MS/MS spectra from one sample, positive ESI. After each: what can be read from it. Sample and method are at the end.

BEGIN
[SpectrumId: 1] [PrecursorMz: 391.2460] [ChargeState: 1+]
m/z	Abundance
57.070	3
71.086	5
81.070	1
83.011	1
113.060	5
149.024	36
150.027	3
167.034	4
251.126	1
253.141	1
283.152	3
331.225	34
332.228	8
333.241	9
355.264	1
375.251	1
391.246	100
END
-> C21H36NaO5+; most likely C21H36O5 as [M+Na]+. No structure assigned. RT = 257 s.
Assigned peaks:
57.070 = C4H9+
71.086 = C5H11+
113.060 = C6H9O2+
149.024 = C8H5O3+
167.034 = C8H7O4+
283.152 = C13H24NaO5+
331.225 = C19H32NaO3+ loss of C2H4O2
333.241 = C19H34NaO3+ loss of C2H2O2
391.246 = precursor
Possible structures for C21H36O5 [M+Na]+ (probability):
1,2r-diacetoxy-4r-hydroxy-n-heptadeca-16-yne, C#CCCCCCCCCCCCC(O)CC(COC(C)=O)OC(C)=O: 0.10
[(2R,4R)-2-acetyloxy-1-hydroxyheptadec-16-yn-4-yl] acetate, C#CCCCCCCCCCCCC(CC(CO)OC(C)=O)OC(C)=O: 0.10
1,4r-diacetoxy-2r-hydroxy-n-heptadec-16-yne, C#CCCCCCCCCCCCC(CC(O)COC(C)=O)OC(C)=O: 0.04
something else: 0.76

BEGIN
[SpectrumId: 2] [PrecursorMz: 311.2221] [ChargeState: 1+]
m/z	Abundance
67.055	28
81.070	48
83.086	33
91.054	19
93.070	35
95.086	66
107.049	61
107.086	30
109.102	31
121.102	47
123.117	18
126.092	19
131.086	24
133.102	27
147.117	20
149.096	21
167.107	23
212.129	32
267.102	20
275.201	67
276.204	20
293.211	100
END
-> The ion is C18H31O4+. RT = 226 s.
Assigned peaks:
67.055 = C5H7+
81.070 = C6H9+
83.086 = C6H11+
91.054 = C7H7+
93.070 = C7H9+
95.086 = C7H11+
107.049 = C7H7O+
107.086 = C8H11+
109.102 = C8H13+
121.102 = C9H13+
123.117 = C9H15+
131.086 = C10H11+
133.102 = C10H13+
147.117 = C11H15+
149.096 = C10H13O+
167.107 = C10H15O2+
275.201 = C18H27O2+ loss of 2 H2O
293.211 = C18H29O3+ loss of H2O

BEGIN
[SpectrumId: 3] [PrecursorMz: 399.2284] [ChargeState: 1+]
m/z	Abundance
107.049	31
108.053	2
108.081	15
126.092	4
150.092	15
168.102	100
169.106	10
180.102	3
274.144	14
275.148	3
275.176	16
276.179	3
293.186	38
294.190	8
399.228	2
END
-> C23H31N2O4+; most likely C23H30N2O4 as [M+H]+. No structure assigned. RT = 228 s.
Assigned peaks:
107.049 = C7H7O+
108.081 = C7H10N+
150.092 = C9H12NO+
168.102 = C9H14NO2+
274.144 = C16H20NO3+
275.176 = C16H23N2O2+
293.186 = C16H25N2O3+
399.228 = precursor

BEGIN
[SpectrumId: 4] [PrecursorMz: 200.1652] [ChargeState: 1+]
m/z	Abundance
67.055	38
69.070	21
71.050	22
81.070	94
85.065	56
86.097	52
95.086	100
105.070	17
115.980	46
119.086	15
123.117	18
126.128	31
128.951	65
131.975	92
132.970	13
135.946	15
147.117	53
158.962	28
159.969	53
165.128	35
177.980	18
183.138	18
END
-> The ion is C11H22NO2+. RT = 208 s.
Assigned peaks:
67.055 = C5H7+
69.070 = C5H9+
71.050 = C4H7O+
81.070 = C6H9+
85.065 = C5H9O+
95.086 = C7H11+
105.070 = C8H9+ loss of C3H13NO2
119.086 = C9H11+ loss of C2H11NO2
123.117 = C9H15+ loss of C2H7NO2
147.117 = C11H15+ loss of 2 H2O + NH3
165.128 = C11H17O+ loss of H2O + NH3
183.138 = C11H19O2+ loss of NH3

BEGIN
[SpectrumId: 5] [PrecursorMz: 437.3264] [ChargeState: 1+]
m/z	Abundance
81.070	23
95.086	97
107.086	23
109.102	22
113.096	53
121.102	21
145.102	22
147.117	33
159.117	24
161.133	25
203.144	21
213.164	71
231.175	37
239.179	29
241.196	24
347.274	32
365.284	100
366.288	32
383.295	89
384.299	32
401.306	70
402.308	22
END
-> C26H45O5+; most likely C26H44O5 as [M+H]+. No structure assigned. RT = 235 s.
Assigned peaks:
81.070 = C6H9+
95.086 = C7H11+
107.086 = C8H11+
109.102 = C8H13+
113.096 = C7H13O+
121.102 = C9H13+
145.102 = C11H13+
147.117 = C11H15+
159.117 = C12H15+
161.133 = C12H17+
203.144 = C14H19O+
213.164 = C16H21+
231.175 = C16H23O+
239.179 = C18H23+
347.274 = C26H35+ loss of H10O5
365.284 = C26H37O+ loss of H8O4
383.295 = C26H39O2+ loss of 3 H2O
401.306 = C26H41O3+ loss of 2 H2O

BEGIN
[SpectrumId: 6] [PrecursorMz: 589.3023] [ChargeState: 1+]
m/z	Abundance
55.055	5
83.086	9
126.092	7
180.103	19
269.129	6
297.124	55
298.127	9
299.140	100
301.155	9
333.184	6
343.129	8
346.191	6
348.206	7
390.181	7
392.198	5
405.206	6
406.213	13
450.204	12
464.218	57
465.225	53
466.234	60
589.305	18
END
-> C33H41N4O6+; most likely C33H40N4O6 as [M+H]+. No structure assigned. Class: Tetrapyrroles and derivatives. RT = 224 s.
Assigned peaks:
55.055 = C4H7+
83.086 = C6H11+
126.092 = C7H12NO+
180.103 = C10H14NO2+
269.129 = C16H17N2O2+
297.124 = C17H17N2O3+
299.140 = C17H19N2O3+
301.155 = C17H21N2O3+
343.129 = C18H19N2O5+
390.181 = C23H24N3O3+
392.198 = C23H26N3O3+
406.213 = C24H28N3O3+
450.204 = C25H28N3O5+
464.218 = C26H30N3O5+
466.234 = C26H32N3O5+
589.305 = precursor

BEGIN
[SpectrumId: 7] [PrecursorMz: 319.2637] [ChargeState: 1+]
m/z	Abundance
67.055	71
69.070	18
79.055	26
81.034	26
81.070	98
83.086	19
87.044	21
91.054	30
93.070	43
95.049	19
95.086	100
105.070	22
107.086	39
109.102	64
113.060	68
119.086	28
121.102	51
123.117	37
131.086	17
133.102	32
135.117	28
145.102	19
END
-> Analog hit: FA 20:3 | [M+H-H2O]+ | delta +30.0106 | +CH2O. 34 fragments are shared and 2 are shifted. That gives C21H35O2+. Treat the relationship as a lead only. RT = 294 s.
Assigned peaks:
67.055 = C5H7+
69.070 = C5H9+
79.055 = C6H7+
81.070 = C6H9+
83.086 = C6H11+
91.054 = C7H7+
93.070 = C7H9+
95.086 = C7H11+
105.070 = C8H9+
107.086 = C8H11+
109.102 = C8H13+
119.086 = C9H11+
121.102 = C9H13+
123.117 = C9H15+
131.086 = C10H11+
133.102 = C10H13+
135.117 = C10H15+
145.102 = C11H13+

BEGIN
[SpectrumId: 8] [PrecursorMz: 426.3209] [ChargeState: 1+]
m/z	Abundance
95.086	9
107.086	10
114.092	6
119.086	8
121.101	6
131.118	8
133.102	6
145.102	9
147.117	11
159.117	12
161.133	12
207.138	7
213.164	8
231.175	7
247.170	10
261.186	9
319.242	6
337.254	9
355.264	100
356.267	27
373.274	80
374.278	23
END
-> The ion is C24H44NO5+. Class: Steroids and steroid derivatives. RT = 254 s.
Assigned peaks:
95.086 = C7H11+
107.086 = C8H11+
119.086 = C9H11+
121.101 = C9H13+
133.102 = C10H13+
145.102 = C11H13+
147.117 = C11H15+
159.117 = C12H15+
161.133 = C12H17+
207.138 = C13H19O2+
213.164 = C16H21+
231.175 = C16H23O+
337.254 = C24H33O+ loss of H11NO4
355.264 = C24H35O2+ loss of H9NO3
373.274 = C24H37O3+ loss of 2 H2O + NH3

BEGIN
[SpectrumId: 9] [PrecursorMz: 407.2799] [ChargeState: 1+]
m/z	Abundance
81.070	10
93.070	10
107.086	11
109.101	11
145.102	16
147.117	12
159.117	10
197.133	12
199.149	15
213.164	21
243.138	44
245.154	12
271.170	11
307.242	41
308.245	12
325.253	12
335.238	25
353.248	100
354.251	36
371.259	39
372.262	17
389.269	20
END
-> Formula C24H38O5, ion [M+H]+. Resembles 3-alpha-7-beta-12-keto (CC(CCC(=O)O)C1CCC2C3C(O)CC4CC(O)CCC4(C)C3CC(=O)C12C) but not peak for peak; possibly an isomer. RT = 242 s.
Assigned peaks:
81.070 = C6H9+
93.070 = C7H9+
107.086 = C8H11+
109.101 = C8H13+
145.102 = C11H13+
147.117 = C11H15+
159.117 = C12H15+
197.133 = C15H17+
199.149 = C15H19+
213.164 = C16H21+
245.154 = C16H21O2+
307.242 = C23H31+
325.253 = C23H33O+ loss of CH6O4
335.238 = C24H31O+ loss of H8O4
353.248 = C24H33O2+ loss of 3 H2O
371.259 = C24H35O3+ loss of 2 H2O
389.269 = C24H37O4+ loss of H2O

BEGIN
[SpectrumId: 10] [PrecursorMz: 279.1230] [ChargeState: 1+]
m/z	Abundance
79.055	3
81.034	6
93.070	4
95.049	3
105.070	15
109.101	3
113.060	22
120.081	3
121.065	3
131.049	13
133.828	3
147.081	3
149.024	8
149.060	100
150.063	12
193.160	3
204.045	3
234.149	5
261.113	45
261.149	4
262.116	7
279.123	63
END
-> The ion is C15H19O5+. RT = 212 s.
Assigned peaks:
81.034 = C5H5O+
93.070 = C7H9+
105.070 = C8H9+
113.060 = C6H9O2+
131.049 = C9H7O+
149.024 = C8H5O3+
149.060 = C9H9O2+
261.113 = C15H17O4+ loss of H2O
279.123 = precursor

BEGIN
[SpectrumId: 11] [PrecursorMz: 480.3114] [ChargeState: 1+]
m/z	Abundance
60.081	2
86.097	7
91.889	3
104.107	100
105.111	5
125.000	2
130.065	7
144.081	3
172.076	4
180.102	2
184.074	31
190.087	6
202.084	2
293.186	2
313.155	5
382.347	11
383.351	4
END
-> LPC 15:1, C23H46NO7P, [M+H]+; lysophosphatidylcholine by its class-specific fragments. The chain is known only by its carbons and double bonds. RT = 225 s.
Assigned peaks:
86.097 = C5H12N+
104.107 = C5H14NO+
130.065 = C9H8N+
172.076 = C11H10NO+
184.074 = C5H15NO4P+
190.087 = C11H12NO2+

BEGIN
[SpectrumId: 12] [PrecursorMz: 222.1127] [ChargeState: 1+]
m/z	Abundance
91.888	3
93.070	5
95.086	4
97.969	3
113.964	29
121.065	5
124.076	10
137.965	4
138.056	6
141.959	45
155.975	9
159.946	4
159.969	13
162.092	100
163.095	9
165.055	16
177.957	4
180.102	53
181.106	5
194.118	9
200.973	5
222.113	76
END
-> The ion is C12H16NO3+. RT = 199 s.
Assigned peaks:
93.070 = C7H9+
95.086 = C7H11+
121.065 = C8H9O+
124.076 = C7H10NO+ loss of C5H6O2
138.056 = C7H8NO2+ loss of C5H8O
162.092 = C10H12NO+ loss of C2H4O2
165.055 = C9H9O3+ loss of C3H7N
180.102 = C10H14NO2+ loss of C2H2O
194.118 = C11H16NO2+ loss of CO
222.113 = precursor

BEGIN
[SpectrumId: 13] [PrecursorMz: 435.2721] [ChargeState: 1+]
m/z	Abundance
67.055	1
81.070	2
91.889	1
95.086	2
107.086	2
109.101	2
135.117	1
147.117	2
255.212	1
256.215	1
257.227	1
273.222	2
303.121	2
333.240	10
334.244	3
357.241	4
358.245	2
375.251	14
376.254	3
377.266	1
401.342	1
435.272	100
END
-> C23H40NaO6+; most likely C23H40O6 as [M+Na]+. No structure assigned. RT = 293 s.
Assigned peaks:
67.055 = C5H7+
81.070 = C6H9+
95.086 = C7H11+
107.086 = C8H11+
109.101 = C8H13+
135.117 = C10H15+
147.117 = C11H15+
257.227 = C19H29+
273.222 = C19H29O+
333.240 = C19H34NaO3+
357.241 = C21H34NaO3+ loss of C2H6O3
375.251 = C21H36NaO4+ loss of C2H4O2
377.266 = C21H38NaO4+ loss of C2H2O2
435.272 = precursor

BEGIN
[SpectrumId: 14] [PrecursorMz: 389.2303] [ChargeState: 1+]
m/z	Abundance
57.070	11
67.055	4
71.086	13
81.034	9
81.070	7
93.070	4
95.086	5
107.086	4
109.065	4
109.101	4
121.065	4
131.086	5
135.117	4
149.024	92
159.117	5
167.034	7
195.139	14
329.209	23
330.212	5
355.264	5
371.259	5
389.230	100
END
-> C21H34NaO5+; most likely C21H34O5 as [M+Na]+. No structure assigned. RT = 274 s.
Assigned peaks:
57.070 = C4H9+
67.055 = C5H7+
71.086 = C5H11+
81.034 = C5H5O+
81.070 = C6H9+
93.070 = C7H9+
95.086 = C7H11+
107.086 = C8H11+
109.065 = C7H9O+
109.101 = C8H13+
121.065 = C8H9O+
131.086 = C10H11+
135.117 = C10H15+
149.024 = C8H5O3+
159.117 = C12H15+
167.034 = C8H7O4+
195.139 = C12H19O2+
329.209 = C19H30NaO3+ loss of C2H4O2
389.230 = precursor

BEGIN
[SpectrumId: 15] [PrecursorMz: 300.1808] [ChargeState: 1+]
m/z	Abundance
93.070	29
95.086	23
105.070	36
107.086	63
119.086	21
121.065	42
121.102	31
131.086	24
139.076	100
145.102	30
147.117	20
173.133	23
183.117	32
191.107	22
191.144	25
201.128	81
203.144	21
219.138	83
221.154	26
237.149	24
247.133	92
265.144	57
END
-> The ion is C15H26NO5+. RT = 215 s.
Assigned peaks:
93.070 = C7H9+
95.086 = C7H11+
105.070 = C8H9+
107.086 = C8H11+
119.086 = C9H11+
121.065 = C8H9O+
121.102 = C9H13+
131.086 = C10H11+
139.076 = C8H11O2+
145.102 = C11H13+
147.117 = C11H15+
173.133 = C13H17+
183.117 = C14H15+
191.107 = C12H15O2+
191.144 = C13H19O+
201.128 = C14H17O+ loss of CH9NO4
203.144 = C14H19O+ loss of CH7NO4
219.138 = C14H19O2+ loss of CH7NO3
221.154 = C14H21O2+ loss of CH5NO3
237.149 = C14H21O3+ loss of CH5NO2
247.133 = C15H19O3+ loss of 2 H2O + NH3
265.144 = C15H21O4+ loss of H2O + NH3

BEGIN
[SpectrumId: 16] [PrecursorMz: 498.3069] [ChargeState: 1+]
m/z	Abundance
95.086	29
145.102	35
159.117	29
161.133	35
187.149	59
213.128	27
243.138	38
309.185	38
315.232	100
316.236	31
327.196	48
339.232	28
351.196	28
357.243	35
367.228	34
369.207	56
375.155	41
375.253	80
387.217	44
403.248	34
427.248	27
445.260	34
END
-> The ion is C26H44NO8+. RT = 208 s.
Assigned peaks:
95.086 = C7H11+
145.102 = C11H13+
159.117 = C12H15+
161.133 = C12H17+
187.149 = C14H19+
213.128 = C15H17O+
243.138 = C16H19O2+
315.232 = C21H31O2+
339.232 = C23H31O2+
351.196 = C23H27O3+
357.243 = C23H33O3+
367.228 = C24H31O3+
369.207 = C23H29O4+
375.253 = C23H35O4+
387.217 = C23H31O5+
403.248 = C24H35O5+ loss of C2H9NO3
427.248 = C26H35O5+ loss of H9NO3
445.260 = C26H37O6+ loss of 2 H2O + NH3

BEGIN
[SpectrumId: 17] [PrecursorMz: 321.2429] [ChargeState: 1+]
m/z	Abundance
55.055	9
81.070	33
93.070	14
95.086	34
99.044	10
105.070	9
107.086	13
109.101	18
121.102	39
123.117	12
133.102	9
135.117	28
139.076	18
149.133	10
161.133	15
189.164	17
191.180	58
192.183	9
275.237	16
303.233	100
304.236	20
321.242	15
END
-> C20H33O3+; most likely C20H32O3 as [M+H]+. No structure assigned. RT = 275 s.
Assigned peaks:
55.055 = C4H7+
81.070 = C6H9+
93.070 = C7H9+
95.086 = C7H11+
99.044 = C5H7O2+
105.070 = C8H9+
107.086 = C8H11+
109.101 = C8H13+
121.102 = C9H13+
123.117 = C9H15+
133.102 = C10H13+
135.117 = C10H15+
139.076 = C8H11O2+
149.133 = C11H17+
161.133 = C12H17+
189.164 = C14H21+
191.180 = C14H23+
275.237 = C19H31O+ loss of CH2O2
303.233 = C20H31O2+ loss of H2O
321.242 = precursor

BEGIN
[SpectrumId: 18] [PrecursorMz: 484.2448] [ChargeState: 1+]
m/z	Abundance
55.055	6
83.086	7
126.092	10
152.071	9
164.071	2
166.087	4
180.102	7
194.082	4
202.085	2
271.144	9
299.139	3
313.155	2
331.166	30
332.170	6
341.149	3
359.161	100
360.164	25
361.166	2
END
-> The ion is C26H34N3O6+. RT = 216 s.
Assigned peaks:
55.055 = C4H7+
83.086 = C6H11+
126.092 = C7H12NO+
152.071 = C8H10NO2+
180.102 = C10H14NO2+
194.082 = C10H12NO3+
271.144 = C16H19N2O2+
331.166 = C18H23N2O4+
359.161 = C19H23N2O5+

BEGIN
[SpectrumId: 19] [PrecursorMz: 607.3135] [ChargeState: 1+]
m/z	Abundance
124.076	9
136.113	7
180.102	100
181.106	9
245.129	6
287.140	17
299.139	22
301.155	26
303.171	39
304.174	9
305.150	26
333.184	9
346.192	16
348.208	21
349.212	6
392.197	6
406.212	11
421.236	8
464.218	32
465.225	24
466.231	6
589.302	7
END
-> C33H43N4O7+; most likely C33H42N4O7 as [M+H]+. No structure assigned. RT = 228 s.
Assigned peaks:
124.076 = C7H10NO+
136.113 = C9H14N+
180.102 = C10H14NO2+
245.129 = C14H17N2O2+
287.140 = C16H19N2O3+
299.139 = C17H19N2O3+
301.155 = C17H21N2O3+
303.171 = C17H23N2O3+
305.150 = C16H21N2O4+
346.192 = C22H24N3O+
348.208 = C22H26N3O+
392.197 = C23H26N3O3+
406.212 = C24H28N3O3+
421.236 = C22H33N2O6+
464.218 = C26H30N3O5+
589.302 = C33H41N4O6+ loss of H2O

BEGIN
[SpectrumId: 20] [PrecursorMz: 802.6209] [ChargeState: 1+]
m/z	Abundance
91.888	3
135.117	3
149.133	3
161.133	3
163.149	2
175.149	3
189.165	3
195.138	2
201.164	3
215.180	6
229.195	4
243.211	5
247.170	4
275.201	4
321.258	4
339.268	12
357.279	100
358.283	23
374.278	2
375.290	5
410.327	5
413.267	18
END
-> The ion is C48H84NO8+. This ion alone may not settle the call. RT = 297 s.
Assigned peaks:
215.180 = C16H23+
243.211 = C18H27+
247.170 = C16H23O2+
321.258 = C24H33+
339.268 = C24H35O+
357.279 = C24H37O2+
375.290 = C24H39O3+
410.327 = C24H44NO4+

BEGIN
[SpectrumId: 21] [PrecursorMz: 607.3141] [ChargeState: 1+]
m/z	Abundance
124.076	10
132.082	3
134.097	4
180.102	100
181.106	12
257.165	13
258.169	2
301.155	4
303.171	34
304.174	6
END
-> The ion is C33H43N4O7+. RT = 207 s.
Assigned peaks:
124.076 = C7H10NO+
180.102 = C10H14NO2+
257.165 = C16H21N2O+
303.171 = C17H23N2O3+

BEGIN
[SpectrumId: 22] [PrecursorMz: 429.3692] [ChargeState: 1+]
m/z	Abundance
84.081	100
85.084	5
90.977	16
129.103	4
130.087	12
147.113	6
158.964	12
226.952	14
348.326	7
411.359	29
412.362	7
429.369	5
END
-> C24H49N2O4+; most likely C24H48N2O4 as [M+H]+. No structure assigned. RT = 275 s.
Assigned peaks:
84.081 = C5H10N+
129.103 = C6H13N2O+
130.087 = C6H12NO2+
147.113 = C6H15N2O2+
348.326 = C23H42NO+ loss of CH7NO3
411.359 = C24H47N2O3+ loss of H2O
429.369 = precursor
Possible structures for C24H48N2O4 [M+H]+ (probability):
6-amino-2-(12-hydroxyoctadecanoylamino)hexanoic acid, CCCCCCC(O)CCCCCCCCCCC(=O)NC(CCCCN)C(=O)O: 0.45
CCCCCCCCCCCCCCCC(O)CC(=O)NC(CCCCN)C(=O)O (in silico): 0.06
something else: 0.49

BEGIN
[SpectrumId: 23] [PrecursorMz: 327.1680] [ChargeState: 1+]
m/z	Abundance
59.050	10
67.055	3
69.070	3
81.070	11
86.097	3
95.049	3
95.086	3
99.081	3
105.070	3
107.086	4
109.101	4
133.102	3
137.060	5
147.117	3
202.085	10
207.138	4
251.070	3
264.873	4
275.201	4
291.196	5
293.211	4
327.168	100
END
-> The ion is C17H24N2NaO3+. This ion alone may not settle the call. RT = 188 s.
Assigned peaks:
59.050 = C3H7O+
67.055 = C5H7+
69.070 = C5H9+
81.070 = C6H9+
86.097 = C5H12N+
95.049 = C6H7O+
95.086 = C7H11+
99.081 = C6H11O+
105.070 = C8H9+
107.086 = C8H11+
109.101 = C8H13+
133.102 = C10H13+
137.060 = C8H9O2+
147.117 = C11H15+
202.085 = C10H13NNaO2+
207.138 = C13H19O2+
327.168 = precursor

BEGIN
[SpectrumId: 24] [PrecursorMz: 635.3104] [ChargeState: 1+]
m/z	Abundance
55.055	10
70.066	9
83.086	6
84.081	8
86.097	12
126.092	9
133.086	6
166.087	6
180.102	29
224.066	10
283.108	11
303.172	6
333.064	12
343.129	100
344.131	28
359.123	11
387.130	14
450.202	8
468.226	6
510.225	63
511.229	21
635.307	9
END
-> C34H43N4O8+; most likely C34H42N4O8 as [M+H]+. No structure assigned. RT = 202 s.
Assigned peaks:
55.055 = C4H7+
70.066 = C4H8N+
83.086 = C6H11+
84.081 = C5H10N+
86.097 = C5H12N+
126.092 = C7H12NO+
166.087 = C9H12NO2+
180.102 = C10H14NO2+
283.108 = C16H15N2O3+
333.064 = C17H9N4O4+
343.129 = C18H19N2O5+
359.123 = C18H19N2O6+
387.130 = C18H19N4O6+
450.202 = C25H28N3O5+
510.225 = C27H32N3O7+
635.307 = precursor

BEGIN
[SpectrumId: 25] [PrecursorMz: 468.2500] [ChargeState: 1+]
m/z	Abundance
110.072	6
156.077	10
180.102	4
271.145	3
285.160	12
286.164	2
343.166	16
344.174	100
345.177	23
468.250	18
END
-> The ion is C26H34N3O5+. May be an in-source fragment. RT = 192 s.
Assigned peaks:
110.072 = C5H8N3+
156.077 = C6H10N3O2+
285.160 = C17H21N2O2+
343.166 = C19H23N2O4+
344.174 = C19H24N2O4+•
468.250 = precursor

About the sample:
Species: Homo sapiens
Mass spectrometer: Q Exactive
Study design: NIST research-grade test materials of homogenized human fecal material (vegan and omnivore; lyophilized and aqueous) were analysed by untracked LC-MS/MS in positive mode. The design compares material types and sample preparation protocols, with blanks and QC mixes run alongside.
Sample: extract: methanol-water (1:1); method: Q Exactive, C18 reverse phase, positive mode; material form: aqueous; treatment: omnivore diet; material: feces
Title: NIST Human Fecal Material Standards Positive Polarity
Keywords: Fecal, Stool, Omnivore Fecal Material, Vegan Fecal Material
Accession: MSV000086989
